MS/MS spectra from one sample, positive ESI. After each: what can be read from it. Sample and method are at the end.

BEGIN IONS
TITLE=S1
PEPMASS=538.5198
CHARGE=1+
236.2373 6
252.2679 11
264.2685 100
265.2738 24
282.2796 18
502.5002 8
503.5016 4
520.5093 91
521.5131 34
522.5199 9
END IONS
Fragments are those of a ceramide. Mass fits Cer 18:1;O2/16:0, C34H67NO3, as [M+H]+. Double-bond positions are not determined. It comes off at 9.7 min.
Fragment ions: 520.5093: C34H66NO2+ (loss of H2O); 502.5002: C34H64NO+ (loss of 2 H2O); 282.2796: C18H36NO+; 264.2685: C18H34N+; 252.2679: C17H34N+; 236.2373: C16H30N+

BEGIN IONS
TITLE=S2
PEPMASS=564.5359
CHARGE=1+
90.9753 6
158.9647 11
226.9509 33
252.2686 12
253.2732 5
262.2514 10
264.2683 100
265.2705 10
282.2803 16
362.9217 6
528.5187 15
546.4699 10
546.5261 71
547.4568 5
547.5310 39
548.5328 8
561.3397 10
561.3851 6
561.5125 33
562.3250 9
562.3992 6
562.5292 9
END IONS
Level 3: Cer 18:1;O2/18:1 | C36H69NO3 | [M+H]+. It comes off at 9.8 min.
Fragment ions: 546.5261: C36H68NO2+ (loss of H2O); 528.5187: C36H66NO+ (loss of 2 H2O); 282.2803: C18H36NO+; 264.2683: C18H34N+; 262.2514: C18H32N+; 252.2686: C17H34N+

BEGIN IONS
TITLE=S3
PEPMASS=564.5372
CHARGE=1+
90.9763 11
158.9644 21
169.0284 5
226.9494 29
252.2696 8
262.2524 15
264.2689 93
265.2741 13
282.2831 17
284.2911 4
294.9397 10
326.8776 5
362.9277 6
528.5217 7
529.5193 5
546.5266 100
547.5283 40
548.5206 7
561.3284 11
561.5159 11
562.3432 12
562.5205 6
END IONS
Level 3: C36H69NO3 | [M+H]+ | Cer 18:1;O2/18:1 or isomer. Double-bond positions are not determined. It comes off at 9.8 min.
Fragment ions: 546.5266: C36H68NO2+ (loss of H2O); 264.2689: C18H34N+; 252.2696: C17H34N+

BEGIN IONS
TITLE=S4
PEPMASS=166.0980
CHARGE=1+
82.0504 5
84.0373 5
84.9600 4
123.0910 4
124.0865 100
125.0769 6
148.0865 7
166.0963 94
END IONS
C8H12N3O+; most likely C8H11N3O as [M+H]+. No structure assigned. It comes off at 10.0 min.
Structure candidates for C8H11N3O [M+H]+, most likely first: N-(4,6-dimethylpyrimidin-2-yl)acetamide, CC(=O)Nc1nc(C)cc(C)n1: 0.05; N-(2,5-dimethylpyrimidin-4-yl)acetamide, CC(=O)Nc1nc(C)ncc1C (in silico): 0.05; other: 0.90
Fragment ions: 166.0963: C8H12N3O+ precursor; 148.0865: C8H10N3+ (loss of H2O); 124.0865: C6H10N3+ (loss of C2H2O); 123.0910: C7H11N2+ (loss of HNCO)

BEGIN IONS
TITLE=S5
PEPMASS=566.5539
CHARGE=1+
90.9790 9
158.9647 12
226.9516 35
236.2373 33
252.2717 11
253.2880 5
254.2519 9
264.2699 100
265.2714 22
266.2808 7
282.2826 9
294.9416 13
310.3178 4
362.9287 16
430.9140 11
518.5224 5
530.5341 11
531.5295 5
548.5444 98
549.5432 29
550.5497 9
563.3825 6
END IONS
[M+H]+ of Cer 36:1;O2, C36H71NO3 (rule-based lipid annotation). Sum composition; the individual chains are not resolved. It comes off at 10.4 min.
Fragment ions: 548.5444: C36H70NO2+ (loss of H2O); 530.5341: C36H68NO+ (loss of 2 H2O); 264.2699: C18H34N+; 253.2880: C18H37+; 236.2373: C16H30N+

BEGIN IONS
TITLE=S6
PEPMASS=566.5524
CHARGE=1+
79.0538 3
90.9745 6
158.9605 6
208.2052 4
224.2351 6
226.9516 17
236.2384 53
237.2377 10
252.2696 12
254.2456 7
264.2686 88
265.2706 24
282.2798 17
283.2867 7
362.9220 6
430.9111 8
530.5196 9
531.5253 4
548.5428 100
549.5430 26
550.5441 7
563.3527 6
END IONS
[M+H]+ of Cer 36:1;O2, C36H71NO3 (rule-based lipid annotation). It comes off at 10.4 min.
Fragment ions: 548.5428: C36H70NO2+ (loss of H2O); 282.2798: C18H36NO+; 264.2686: C18H34N+; 254.2456: C16H32NO+; 252.2696: C17H34N+; 236.2384: C16H30N+; 224.2351: C15H30N+; 208.2052: C14H26N+

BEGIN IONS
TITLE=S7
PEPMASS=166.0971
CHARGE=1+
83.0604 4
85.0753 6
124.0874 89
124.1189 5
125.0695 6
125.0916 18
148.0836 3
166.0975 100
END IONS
C8H12N3O+; most likely C8H11N3O as [M+H]+. No structure assigned. Likely class: Organonitrogen compounds. It comes off at 10.5 min.
Structure candidates for C8H11N3O [M+H]+, most likely first: N-(4,6-dimethylpyrimidin-2-yl)acetamide, CC(=O)Nc1nc(C)cc(C)n1: 0.05; N-(2,5-dimethylpyrimidin-4-yl)acetamide, CC(=O)Nc1nc(C)ncc1C (in silico): 0.05; other: 0.90
Fragment ions: 166.0975: C8H12N3O+ precursor; 125.0695: C6H9N2O+ (loss of C2H3N); 124.0874: C6H10N3+ (loss of C2H2O); 85.0753: C4H9N2+ (loss of C4H3NO); 83.0604: C4H7N2+ (loss of C4H5NO)

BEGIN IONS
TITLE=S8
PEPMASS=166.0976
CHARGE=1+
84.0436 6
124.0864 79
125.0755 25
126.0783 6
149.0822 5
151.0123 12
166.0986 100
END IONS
C8H12N3O+; most likely C8H11N3O as [M+H]+. No structure assigned. Likely class: Organonitrogen compounds. It comes off at 10.5 min.
Structure candidates for C8H11N3O [M+H]+, most likely first: N-(4,6-dimethylpyrimidin-2-yl)acetamide, CC(=O)Nc1nc(C)cc(C)n1: 0.05; N-(2,5-dimethylpyrimidin-4-yl)acetamide, CC(=O)Nc1nc(C)ncc1C (in silico): 0.05; other: 0.90
Fragment ions: 166.0986: C8H12N3O+ precursor; 124.0864: C6H10N3+ (loss of C2H2O); 84.0436: C4H6NO+ (loss of C4H6N2)

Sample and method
Species: Homo sapiens
MS platform: impact
Clinical group: healthy
Time: day 2
Method: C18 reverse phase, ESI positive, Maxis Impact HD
Extract: ethanol-water (9:1)
Material: feces
Title: Malawi Legume Study
Repository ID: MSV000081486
